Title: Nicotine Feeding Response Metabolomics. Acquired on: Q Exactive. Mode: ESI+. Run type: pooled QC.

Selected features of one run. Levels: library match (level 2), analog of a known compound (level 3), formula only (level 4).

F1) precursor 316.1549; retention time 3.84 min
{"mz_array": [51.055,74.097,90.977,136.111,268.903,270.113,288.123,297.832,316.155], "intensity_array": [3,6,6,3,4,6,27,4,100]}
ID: Ion formula C18H22NO4+; adduct and structure open. Confidence 0.90.
Annotated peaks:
- m/z 74.097 C4H12N+
- m/z 136.111 C9H14N+
- m/z 270.113 C16H16NO3+ (C2H6O lost)
- m/z 288.123 C16H18NO4+ (C2H4 lost)
- m/z 316.155 C18H22NO4+ precursor

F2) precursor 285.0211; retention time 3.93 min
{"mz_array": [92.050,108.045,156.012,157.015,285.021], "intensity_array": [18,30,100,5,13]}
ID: Putatively Sulfachloropyridazine (C10H9ClN4O2S, [M+H]+): Nc1ccc(S(=O)(=O)Nc2ccc(Cl)nn2)cc1 Alternative with the same formula: Sulfaclozine (Nc1ccc(S(=O)(=O)Nc2cncc(Cl)n2)cc1).
Annotated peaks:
- m/z 92.050 C6H6N+
- m/z 108.045 C6H6NO+
- m/z 156.012 C6H6NO2S+
- m/z 285.021 C10H10ClN4O2S+ precursor

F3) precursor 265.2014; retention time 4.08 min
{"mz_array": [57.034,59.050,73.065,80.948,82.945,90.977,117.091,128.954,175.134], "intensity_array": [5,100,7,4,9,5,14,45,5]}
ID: C13H29O5+; most likely C13H28O5 as [M+H]+. No structure assigned. Confidence 0.99.
Annotated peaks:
- m/z 57.034 C3H5O+
- m/z 59.050 C3H7O+
- m/z 73.065 C4H9O+
- m/z 117.091 C6H13O2+
- m/z 175.134 C9H19O3+ (C4H10O2 lost)
Ranked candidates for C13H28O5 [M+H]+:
- 0.09 COCC(C)OCC(C)OCC(C)OCC(C)O
- 0.08 2-[2-[2-(2-methoxypropoxy)propoxy]propoxy]propan-1-ol, COC(C)COC(C)COC(C)COC(C)CO
- 0.83 something else

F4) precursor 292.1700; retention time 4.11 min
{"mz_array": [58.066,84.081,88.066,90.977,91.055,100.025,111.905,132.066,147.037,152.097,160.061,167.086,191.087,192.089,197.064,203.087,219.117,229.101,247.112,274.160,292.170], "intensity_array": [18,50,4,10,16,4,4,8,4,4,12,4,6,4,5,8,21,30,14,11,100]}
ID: C20H22NO+; most likely C20H21NO as [M+H]+. No structure assigned. Likely class: Dibenzocycloheptenes. Confidence 0.91.
Annotated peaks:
- m/z 58.066 C3H8N+
- m/z 84.081 C5H10N+
- m/z 91.055 C7H7+
- m/z 167.086 C13H11+
- m/z 191.087 C15H11+
- m/z 203.087 C16H11+ (C4H11NO lost)
- m/z 219.117 C17H15+ (C3H7NO lost)
- m/z 229.101 C18H13+ (C2H9NO lost)
- m/z 247.112 C18H15O+ (C2H7N lost)
- m/z 274.160 C20H20N+ (H2O lost)
- m/z 292.170 C20H22NO+ precursor
Ranked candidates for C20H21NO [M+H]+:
- 0.22 CN(C)CCC=C1c2ccccc2C2OC2c2ccccc21
- 0.06 CN(C)CCC=C1c2ccccc2CC(=O)c2ccccc21 (in silico)
- 0.03 CN(C)CC1CC2=C(O1)c1ccccc1Cc1ccccc12
- 0.69 something else

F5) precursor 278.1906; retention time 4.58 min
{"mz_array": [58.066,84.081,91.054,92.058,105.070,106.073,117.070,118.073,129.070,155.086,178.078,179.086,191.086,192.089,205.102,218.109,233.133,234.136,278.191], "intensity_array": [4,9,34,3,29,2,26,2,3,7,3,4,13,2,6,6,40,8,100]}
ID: C20H23N, seen as [M+H]+. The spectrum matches Amitriptyline, CN(C)CCC=C1c2ccccc2CCc2ccccc21 (MSI level 2). A positional isomer or stereoisomer could give the same spectrum.
Annotated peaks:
- m/z 58.066 C3H8N+ dimethyliminium
- m/z 84.081 C5H10N+
- m/z 91.054 C7H7+ benzyl/tropylium
- m/z 105.070 C8H9+
- m/z 117.070 C9H9+
- m/z 129.070 C10H9+
- m/z 155.086 C12H11+
- m/z 179.086 C14H11+ (C6H13N lost)
- m/z 191.086 C15H11+ (C5H13N lost)
- m/z 205.102 C16H13+ from *C=C1c2ccccc2CCc2ccccc21
- m/z 218.109 C17H14+•
- m/z 233.133 C18H17+ (C2H7N lost)
- m/z 278.191 C20H24N+ precursor

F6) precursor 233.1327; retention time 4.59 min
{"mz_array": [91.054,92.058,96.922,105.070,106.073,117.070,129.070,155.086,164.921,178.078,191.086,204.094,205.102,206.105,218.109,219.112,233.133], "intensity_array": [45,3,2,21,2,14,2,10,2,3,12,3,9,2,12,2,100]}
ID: Ion formula C18H17+; adduct and structure open. Confidence 1.00.
Annotated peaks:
- m/z 91.054 C7H7+
- m/z 105.070 C8H9+
- m/z 117.070 C9H9+
- m/z 129.070 C10H9+
- m/z 155.086 C12H11+ (C6H6 lost)
- m/z 191.086 C15H11+ (C3H6 lost)
- m/z 205.102 C16H13+ (C2H4 lost)
- m/z 218.109 C17H14+•
- m/z 233.133 C18H17+ precursor

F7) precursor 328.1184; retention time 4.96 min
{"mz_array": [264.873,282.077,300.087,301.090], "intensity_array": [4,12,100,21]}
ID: C18H18NO5+; most likely C18H17NO5 as [M+H]+. No structure assigned. Confidence 0.93.
Annotated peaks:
- m/z 282.077 C16H12NO4+ (C2H6O lost)
- m/z 300.087 C16H14NO5+ (C2H4 lost)

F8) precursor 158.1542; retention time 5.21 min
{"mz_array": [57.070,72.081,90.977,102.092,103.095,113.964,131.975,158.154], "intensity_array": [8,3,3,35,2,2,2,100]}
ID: Ion formula C9H20NO+; adduct and structure open. Confidence 1.00.
Annotated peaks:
- m/z 57.070 C4H9+
- m/z 72.081 C4H10N+ (C5H10O lost)
- m/z 102.092 C5H12NO+ (C4H8 lost)
- m/z 158.154 C9H20NO+ precursor
